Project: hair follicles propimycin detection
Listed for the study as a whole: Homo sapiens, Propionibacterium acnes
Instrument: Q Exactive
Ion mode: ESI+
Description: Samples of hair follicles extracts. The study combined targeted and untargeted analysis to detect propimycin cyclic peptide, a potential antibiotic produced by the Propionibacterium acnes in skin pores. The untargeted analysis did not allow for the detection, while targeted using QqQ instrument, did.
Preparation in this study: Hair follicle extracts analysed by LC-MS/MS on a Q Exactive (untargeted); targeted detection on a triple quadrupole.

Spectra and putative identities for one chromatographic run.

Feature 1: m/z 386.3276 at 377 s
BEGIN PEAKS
• 81.0700|3
• 85.0286|100 C4H5O2+
• 86.0319|5
• 95.0856|4
• 109.1012|2
• 129.0910|69 C7H13O2+
• 144.1019|3
• 225.2220|2
• 269.2471|4 C17H33O2+
• 313.1195|2
• 327.2528|6 C19H35O4+ loss of C3H9N
• 386.3269|50 C22H44NO4+ (precursor)
END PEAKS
CAR 15:0, C22H43NO4, [M+H]+; acylcarnitine by its class-specific fragments.

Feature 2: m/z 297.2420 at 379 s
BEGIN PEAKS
• 81.0701|99 C6H9+
• 83.0857|64 C6H11+
• 95.0855|94 C7H11+
• 97.1012|56 C7H13+
• 99.0804|87 C6H11O+
• 107.0855|36 C8H11+
• 109.1012|64 C8H13+
• 121.1012|55
• 123.1168|36
• 135.1168|47
• 147.1168|89 C11H15+
• 261.2211|35 C18H29O+ loss of 2 H2O
• 279.2314|100 C18H31O2+ loss of H2O
• 297.2416|89 C18H33O3+ (precursor)
END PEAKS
The ion is C18H33O3+.

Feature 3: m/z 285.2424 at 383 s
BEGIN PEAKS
• 81.0701|25 C6H9+
• 83.0857|18 C6H11+
• 85.1014|20 C6H13+
• 95.0856|29 C7H11+
• 97.1013|23 C7H13+
• 109.1013|20 C8H13+
• 111.1169|12 C8H15+
• 123.1169|13
• 127.1118|10 C8H15O+
• 135.0442|11
• 137.1326|6 C10H17+
• 229.2165|7 C14H29O2+ loss of C3H4O
• 268.3039|10
• 285.2423|100 C17H33O3+ (precursor)
END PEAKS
The ion is C17H33O3+.

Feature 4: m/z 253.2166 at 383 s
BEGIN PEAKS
• 81.0701|93 C6H9+
• 83.0857|37 C6H11+
• 93.0699|23 C7H9+
• 95.0856|100 C7H11+
• 97.1013|32 C7H13+
• 109.1012|60 C8H13+
• 119.0855|22 C9H11+
• 121.1012|28
• 123.1168|37
• 135.1169|24
• 141.1274|25
• 217.1955|39 C16H25+ loss of 2 H2O
• 235.2055|32 C16H27O+ loss of H2O
• 253.2164|48 C16H29O2+ (precursor)
END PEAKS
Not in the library, but it fragments like FA 20:2 offset by -56.0626 = -C4H8. Ion C16H29O2+, neutral C16H28O2. Reads as C4H8 fewer (shorter chain). The link is tentative.

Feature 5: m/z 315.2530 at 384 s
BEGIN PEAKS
• 81.0701|43 C6H9+
• 83.0857|38 C6H11+
• 93.0700|23 C7H9+
• 95.0856|39 C7H11+
• 97.1012|23 C7H13+
• 107.0856|30 C8H11+
• 109.1013|45 C8H13+
• 121.1012|84
• 123.1168|38
• 135.1169|68
• 149.1327|40 C11H17+
• 205.1953|100 C15H25+
• 223.2059|63 C15H27O+ loss of C3H8O3
• 297.2419|47 C18H33O3+ loss of H2O
END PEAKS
Ion C18H35O4+, likely [M+H]+ of C18H34O4; structure open.

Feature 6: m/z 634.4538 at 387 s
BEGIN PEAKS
• 85.1013|15 C6H13+ from *CCCCCC
• 87.0442|17 C4H7O2+
• 89.0598|100 C4H9O2+ from *CCOCCO
• 121.0649|19 C8H9O+
• 133.0860|70 C6H13O3+ from *CCOCCOCCO
• 147.0807|10 C10H11O+
• 149.0965|8 C10H13O+
• 165.0913|11 C10H13O2+
• 177.1124|20 C8H17O4+ from *CCOCCOCCOCCO
• 247.2056|15 C17H27O+ from *CCOc1ccc(CCCCCCCCC)cc1
• 291.2317|26 C19H31O2+ from *CCOCCOc1ccc(CCCCCCCCC)cc1
• 335.2586|8 C21H35O3+ from *CCOCCOCCOc1ccc(CCCCCCCCC)cc1
• 617.4279|10 C33H61O10+ loss of NH3
• 634.4553|10 C33H64NO10+ (precursor)
END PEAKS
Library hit: Nonoxynol-9; C33H60O10; [M+NH4]+; CCCCCCCCCc1ccc(OCCOCCOCCOCCOCCOCCOCCOCCOCCO)cc1.

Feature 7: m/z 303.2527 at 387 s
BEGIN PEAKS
• 81.0701|24 C6H9+
• 83.0857|11 C6H11+
• 85.1013|30 C6H13+
• 95.0856|49 C7H11+
• 97.1012|16 C7H13+
• 109.1012|29 C8H13+
• 111.1169|16 C8H15+
• 123.1168|18
• 137.1326|10 C10H17+
• 211.2058|45 C14H27O+ loss of C3H8O3
• 212.2091|9
• 229.2163|13 C14H29O2+ loss of C3H6O2
• 285.2421|100 C17H33O3+ loss of H2O
• 286.2455|24
END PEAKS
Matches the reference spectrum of MG 14:0: C17H34O4, ion [M+H]+.

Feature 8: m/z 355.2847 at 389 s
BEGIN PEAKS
• 81.0701|9 C6H9+
• 83.0857|5 C6H11+
• 95.0855|11 C7H11+
• 97.1015|4 C7H13+
• 109.1013|5 C8H13+
• 117.0547|100 C5H9O3+
• 118.0594|6
• 121.1013|3
• 123.1170|3
• 296.2949|6
• 314.2223|2
• 315.1903|10
• 338.3421|4
• 355.2838|10 C21H39O4+ (precursor)
END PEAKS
The ion is C21H39O4+.

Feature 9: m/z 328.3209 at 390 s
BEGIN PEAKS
• 81.0701|9 C6H9+
• 83.0857|6 C6H11+
• 93.0701|4
• 95.0856|10 C7H11+
• 97.1012|5 C7H13+
• 107.0868|3
• 109.1013|5 C8H13+
• 121.1013|6
• 135.1168|3
• 280.2996|14 C19H38N+ loss of CH4O2
• 281.3027|4
• 292.2993|10 C20H38N+ loss of 2 H2O
• 310.3099|100 C20H40NO+ loss of H2O
• 311.3132|27
END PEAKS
Ion C20H42NO2+, likely [M+H]+ of C20H41NO2; structure open.

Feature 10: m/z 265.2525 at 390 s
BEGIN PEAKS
• 81.0701|51 C6H9+
• 83.0857|47 C6H11+
• 93.0699|20 C7H9+
• 95.0856|64 C7H11+
• 97.1012|48 C7H13+
• 107.0855|21 C8H11+
• 109.1012|41 C8H13+
• 111.1169|19 C8H15+
• 121.1012|37
• 123.1169|22
• 135.1169|41
• 149.1326|26 C11H17+
• 247.2420|52 C18H31+ loss of H2O
• 265.2524|100 C18H33O+ (precursor)
END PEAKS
The ion is C18H33O+. Likely class: Fatty Acyls.

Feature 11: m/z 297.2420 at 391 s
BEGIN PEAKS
• 81.0701|80 C6H9+
• 83.0857|59 C6H11+
• 93.0699|29 C7H9+
• 95.0856|84 C7H11+
• 97.1013|51 C7H13+
• 107.0856|32 C8H11+
• 109.1012|46 C8H13+
• 121.1012|69
• 123.1169|30
• 135.1169|36
• 141.1274|32 C9H17O+
• 183.1744|31 C12H23O+
• 251.2369|100 C17H31O+ loss of CH2O2
• 279.2314|34 C18H31O2+ loss of H2O
END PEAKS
The ion is C18H33O3+.

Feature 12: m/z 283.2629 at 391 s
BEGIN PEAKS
• 81.0701|82 C6H9+
• 83.0857|100 C6H11+
• 85.1013|66 C6H13+
• 93.0699|43 C7H9+
• 95.0856|91 C7H11+
• 97.0649|44 C6H9O+
• 97.1012|91 C7H13+
• 107.0855|50 C8H11+
• 109.1012|54 C8H13+
• 121.1012|71
• 135.1168|82
• 149.1326|69 C11H17+
• 163.1482|48
• 247.2420|73 C18H31+ loss of 2 H2O
END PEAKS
The ion is C18H35O2+.

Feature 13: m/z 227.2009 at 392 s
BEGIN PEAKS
• 81.0700|72 C6H9+
• 83.0857|93 C6H11+
• 85.1013|38 C6H13+
• 93.0699|51 C7H9+
• 95.0855|96 C7H11+
• 97.0648|43 C6H9O+
• 97.1012|85 C7H13+
• 107.0855|49 C8H11+
• 109.1012|80 C8H13+
• 121.1011|66
• 135.1168|97
• 149.1324|43 C11H17+ loss of C3H10O2
• 191.1793|100 C14H23+ loss of 2 H2O
• 209.1900|43 C14H25O+ loss of H2O
END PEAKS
Ion C14H27O2+, likely [M+H]+ of C14H26O2; structure open.
Ranked candidates: delta-Tetradecalactone, CCCCCCCCCC1CCCC(=O)O1 as [M+H]+: 0.13; gamma-Tetradecalactone, CCCCCCCCCCC1CCC(=O)O1 as [M+H]+: 0.07; hydroxytetradecanoate, CCCCCCCCCCCC(O)CC(=O)O as [M+H-H2O]+: 0.06; none of these: 0.74

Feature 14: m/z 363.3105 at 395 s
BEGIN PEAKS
• 81.0708|4
• 89.0598|100
• 90.0632|5
• 102.0914|5
• 107.0703|8 C4H11O3+
• 133.0859|44
• 149.0253|4
• 151.0965|9 C6H15O4+
• 177.1124|8
• 195.1227|58 C8H19O5+
• 196.1262|6
• 241.2161|6
• 299.1300|13
• 321.2394|4
END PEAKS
Ion C20H43O5+, likely [M+H]+ of C20H42O5; structure open.
Ranked candidates for C20H42O5 [M+H]+: 3,6,9,12-Tetraoxatetracosan-1-ol, CCCCCCCCCCCCOCCOCCOCCOCCO: 0.30; 2-[2-[2-(2-dodecan-2-yloxyethoxy)ethoxy]ethoxy]ethanol, CCCCCCCCCCC(C)OCCOCCOCCOCCO: 0.08; none of these: 0.62

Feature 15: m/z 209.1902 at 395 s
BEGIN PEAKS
• 81.0700|47 C6H9+
• 83.0857|45 C6H11+
• 93.0699|28 C7H9+
• 95.0855|71 C7H11+
• 97.1012|30 C7H13+
• 107.0855|32 C8H11+
• 109.1012|56 C8H13+
• 111.0804|19 C7H11O+ loss of C7H14
• 121.1012|63
• 135.1168|65
• 149.1326|25 C11H17+ loss of C3H8O
• 191.1794|100 C14H23+ loss of H2O
• 192.1828|20
• 209.1900|89 C14H25O+ (precursor)
END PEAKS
The ion is C14H25O+.

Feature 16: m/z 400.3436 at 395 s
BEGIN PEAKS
• 81.0701|2
• 85.0285|100 C4H5O2+
• 86.0319|5
• 95.0855|3
• 143.1067|5 C8H15O2+
• 144.1020|3
• 283.2627|81 C18H35O2+
• 341.2686|7 C20H37O4+ loss of C3H9N
• 400.3426|52 C23H46NO4+ (precursor)
END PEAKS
acylcarnitine; CAR 16:0; C23H45NO4; [M+H]+.

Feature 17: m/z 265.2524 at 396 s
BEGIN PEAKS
• 81.0701|76 C6H9+
• 83.0857|63 C6H11+
• 95.0856|100 C7H11+
• 97.1012|48 C7H13+
• 107.0856|24 C8H11+
• 109.1012|60 C8H13+
• 111.1169|24 C8H15+
• 121.1012|40
• 123.1168|30
• 135.1169|42
• 149.1326|33 C11H17+
• 159.0806|37
• 247.2421|49 C18H31+ loss of H2O
• 265.2523|89 C18H33O+ (precursor)
END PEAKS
The ion is C18H33O+.

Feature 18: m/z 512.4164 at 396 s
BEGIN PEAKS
• 85.1013|16 C6H13+
• 89.0598|100 C4H9O2+
• 90.0631|6
• 97.1012|4 C7H13+
• 117.0911|4 C6H13O2+
• 133.0859|58 C6H13O3+
• 134.0893|4
• 177.1122|17 C8H17O4+
• 257.2472|6 C16H33O2+
• 301.2729|5
• 327.2008|16 C14H31O8+
• 447.3476|5
• 495.3885|12 C26H55O8+ loss of NH3
• 496.3921|5
END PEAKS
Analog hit: Polidocanol | CCCCCCCCCCCCOCCOCCOCCOCCOCCOCCOCCOCCOCCO | [M+NH4]+ | delta -88.0524 | -C4H8O2. So [M+NH4]+ of C26H54O8. The formula is firmer than the structure.

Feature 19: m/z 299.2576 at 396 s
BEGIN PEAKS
• 81.0700|79 C6H9+
• 83.0857|97 C6H11+
• 95.0855|90 C7H11+
• 97.1012|100 C7H13+
• 99.0804|61 C6H11O+
• 109.1012|69 C8H13+
• 111.1168|45 C8H15+
• 121.1011|27
• 123.1168|33
• 133.1012|52 C10H13+
• 173.1324|42
• 245.2263|28 C18H29+ loss of 3 H2O
• 263.2367|31 C18H31O+ loss of 2 H2O
• 299.2575|71 C18H35O3+ (precursor)
END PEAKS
The ion is C18H35O3+.

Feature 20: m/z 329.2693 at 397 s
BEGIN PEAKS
• 81.0700|100 C6H9+
• 83.0856|73 C6H11+
• 95.0855|80 C7H11+
• 97.1012|54 C7H13+
• 109.1012|53 C8H13+
• 121.1011|94
• 123.1167|49
• 135.1167|78
• 149.1325|45 C11H17+
• 187.1117|44
• 219.2108|77 C16H27+
• 237.2212|64 C16H29O+ loss of C3H8O3
• 311.2575|60 C19H35O3+ loss of H2O
• 312.3249|69
END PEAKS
Ion C19H37O4+, likely [M+H]+ of C19H36O4; structure open. Likely class: Glycerolipids.

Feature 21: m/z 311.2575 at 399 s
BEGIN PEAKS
• 81.0700|39 C6H9+
• 83.0857|38 C6H11+
• 93.0699|15 C7H9+
• 95.0855|32 C7H11+
• 97.1012|29 C7H13+
• 107.0855|14 C8H11+
• 109.1012|16 C8H13+
• 121.1012|29
• 123.1167|11
• 135.0440|32
• 135.1167|22
• 149.1326|12 C11H17+
• 161.0961|19 C11H13O+
• 311.2571|100 C19H35O3+ (precursor)
END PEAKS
The ion is C19H35O3+.

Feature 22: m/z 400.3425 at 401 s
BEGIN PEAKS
• 85.0285|100 C4H5O2+
• 86.0318|5
• 95.0854|2
• 143.1066|3
• 144.1018|3
• 239.2364|2
• 283.2626|64 C18H35O2+
• 341.2686|7 C20H37O4+ loss of C3H9N
• 400.3423|49 C23H46NO4+ (precursor)
END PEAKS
CAR 16:0, C23H45NO4, [M+H]+; acylcarnitine by its class-specific fragments.

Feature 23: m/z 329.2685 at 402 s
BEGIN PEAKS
• 81.0700|59 C6H9+
• 83.0856|44 C6H11+
• 93.0698|25 C7H9+
• 95.0854|49 C7H11+
• 97.1011|37 C7H13+
• 107.0854|32 C8H11+
• 109.1011|30 C8H13+
• 121.1011|97
• 123.1166|32
• 135.1167|79
• 149.1324|36 C11H17+
• 219.2107|100 C16H27+
• 237.2211|71 C16H29O+ loss of C3H8O3
• 311.2571|54 C19H35O3+ loss of H2O
END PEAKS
Ion C19H37O4+, likely [M+H]+ of C19H36O4; structure open.

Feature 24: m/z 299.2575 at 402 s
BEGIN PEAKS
• 81.0700|71 C6H9+
• 83.0856|49 C6H11+
• 85.1012|15 C6H13+
• 95.0855|59 C7H11+
• 97.1012|48 C7H13+
• 107.0855|19 C8H11+
• 109.1012|39 C8H13+
• 111.1168|26 C8H15+
• 123.1167|37
• 141.1273|53 C9H17O+
• 245.2262|19 C18H29+ loss of 3 H2O
• 253.2523|14 C17H33O+ loss of CH2O2
• 263.2366|17 C18H31O+ loss of 2 H2O
• 299.2574|100 C18H35O3+ (precursor)
END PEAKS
The ion is C18H35O3+.

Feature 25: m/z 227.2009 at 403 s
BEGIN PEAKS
• 81.0701|67 C6H9+
• 83.0857|78 C6H11+
• 90.9767|42
• 93.0699|40 C7H9+
• 95.0855|94 C7H11+
• 97.0648|39 C6H9O+
• 97.1012|73 C7H13+
• 107.0855|46 C8H11+
• 109.1012|77 C8H13+
• 121.1012|69
• 135.1169|85
• 164.9847|41
• 191.1794|100 C14H23+ loss of 2 H2O
• 209.1902|38 C14H25O+ loss of H2O
END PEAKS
Ion C14H27O2+, likely [M+H]+ of C14H26O2; structure open.
Ranked candidates: delta-Tetradecalactone, CCCCCCCCCC1CCCC(=O)O1 as [M+H]+: 0.13; gamma-Tetradecalactone, CCCCCCCCCCC1CCC(=O)O1 as [M+H]+: 0.07; hydroxytetradecanoate, CCCCCCCCCCCC(O)CC(=O)O as [M+H-H2O]+: 0.06; none of these: 0.74

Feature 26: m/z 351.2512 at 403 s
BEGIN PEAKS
• 81.0187|11 CH5O4+
• 81.0700|9 C6H9+
• 83.0857|6 C6H11+
• 89.0598|5
• 94.0264|6
• 95.0854|10 C7H11+
• 109.1012|5 C8H13+
• 117.0546|6 C5H9O3+
• 121.1026|7
• 135.1171|5
• 151.0965|6 C6H15O4+
• 180.0995|5
• 194.1151|9
• 351.2506|100 C19H36NaO4+ (precursor)
END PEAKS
[M+Na]+ of MG 16:1, C19H36O4. This ion alone may not settle the call.

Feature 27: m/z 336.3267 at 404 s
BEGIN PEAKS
• 81.0700|87 C6H9+
• 83.0856|57 C6H11+
• 89.0597|57
• 95.0855|100 C7H11+
• 97.1012|52 C7H13+
• 107.0855|22 C8H11+
• 109.1012|68 C8H13+
• 121.1011|34
• 123.1168|34
• 135.1168|24
• 151.0965|41
• 301.2880|39 C22H37+ loss of H2O + NH3
• 319.2999|59 C22H39O+ loss of NH3
• 336.3259|32 C22H42NO+ (precursor)
END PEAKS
Ion C22H42NO+, likely [M+H]+ of C22H41NO; structure open.

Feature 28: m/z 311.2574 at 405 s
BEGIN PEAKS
• 79.0544|14 C6H7+
• 81.0700|43 C6H9+
• 83.0856|48 C6H11+
• 93.0699|17 C7H9+
• 95.0855|38 C7H11+
• 97.1012|34 C7H13+
• 107.0855|15 C8H11+
• 109.1012|17 C8H13+
• 111.0804|18 C7H11O+
• 121.1011|41
• 135.0440|40
• 135.1168|29
• 161.0961|24 C11H13O+
• 311.2571|100 C19H35O3+ (precursor)
END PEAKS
The ion is C19H35O3+.

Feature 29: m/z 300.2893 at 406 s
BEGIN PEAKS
• 81.0700|23 C6H9+
• 83.0856|18 C6H11+
• 85.1013|27 C6H13+
• 95.0855|36 C7H11+
• 96.0889|4
• 97.1012|14 C7H13+
• 109.1012|18 C8H13+
• 111.1167|5 C8H15+
• 123.1168|9
• 155.1429|4 C10H19O+
• 282.2787|25 C18H36NO+ loss of H2O
• 283.2619|69 C18H35O2+ loss of NH3
• 284.2660|18
• 300.2891|100 C18H38NO2+ (precursor)
END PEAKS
The ion is C18H38NO2+. Likely class: Organonitrogen compounds.

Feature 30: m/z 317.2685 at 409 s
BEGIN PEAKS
• 81.0700|53 C6H9+
• 83.0856|31 C6H11+
• 85.1013|57 C6H13+
• 95.0855|95 C7H11+
• 96.0888|8
• 97.1012|22 C7H13+
• 109.1012|53 C8H13+
• 111.1168|15 C8H15+
• 123.1167|27
• 137.1324|13 C10H17+
• 225.2213|33 C15H29O+ loss of C3H8O3
• 243.2316|14 C15H31O2+ loss of C3H6O2
• 299.2574|100 C18H35O3+ loss of H2O
• 300.2607|27
END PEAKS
[M+H]+ of MG 15:0, C18H36O4.

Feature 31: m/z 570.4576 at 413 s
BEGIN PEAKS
• 85.1011|3
• 87.0441|5 C4H7O2+
• 89.0598|100 C4H9O2+
• 90.0631|5
• 133.0859|66 C6H13O3+
• 134.0891|5
• 140.0681|5
• 177.1123|22 C8H17O4+
• 221.1389|3
• 283.1752|4
• 327.2010|3
• 371.2278|29 C16H35O9+
• 372.2314|4
• 447.3464|3
END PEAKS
Ion C29H64NO9+, likely [M+NH4]+ of C29H60O9; structure open.
Ranked candidates for C29H60O9 [M+NH4]+: CCCCCCCCCCCC(C)OCCOCCOCCOCCOCCOCCOCCOCCO: 0.26; CCCCCCCCCCCCCOCCOCCOCCOCCOCCOCCOCCOCCO: 0.14; CCCCCCCCCCC(CC)OCCOCCOCCOCCOCCOCCOCCOCCO (in silico): 0.04; CCCCCCC(CCCCCC)OCCOCCOCCOCCOCCOCCOCCOCCO (in silico): 0.03; none of these: 0.53

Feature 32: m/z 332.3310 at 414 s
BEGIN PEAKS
• 81.0701|2 C6H9+
• 91.0542|39 C7H7+
• 92.0576|3
• 95.0856|3 C7H11+
• 109.1012|2
• 119.0855|43 C9H11+
• 120.0888|4
• 175.1480|1
• 212.2372|6 C14H30N+
• 214.2531|1
• 240.2685|22 C16H34N+ loss of C7H8
• 241.2718|4
• 313.3279|1
• 332.3310|100 C23H42N+ (precursor)
END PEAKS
The ion is C23H42N+.

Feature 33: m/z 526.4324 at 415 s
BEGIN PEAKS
• 87.0442|4 C4H7O2+
• 89.0598|100
• 90.0632|5
• 133.0859|79
• 134.0892|5
• 177.1122|24
• 239.1488|5 C10H23O6+
• 268.2624|3
• 283.1755|4 C12H27O7+
• 286.2742|4 C17H36NO2+
• 327.2012|46 C14H31O8+
• 328.2040|8
• 447.3456|3
• 487.2021|3
END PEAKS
Ion C27H60NO8+, likely [M+NH4]+ of C27H56O8; structure open.
Ranked candidates for C27H56O8 [M+NH4]+: CCCCCCCCCCCCCOCCOCCOCCOCCOCCOCCOCCO: 0.19; CCCCCCCCCCCC(C)OCCOCCOCCOCCOCCOCCOCCO (in silico): 0.10; none of these: 0.71
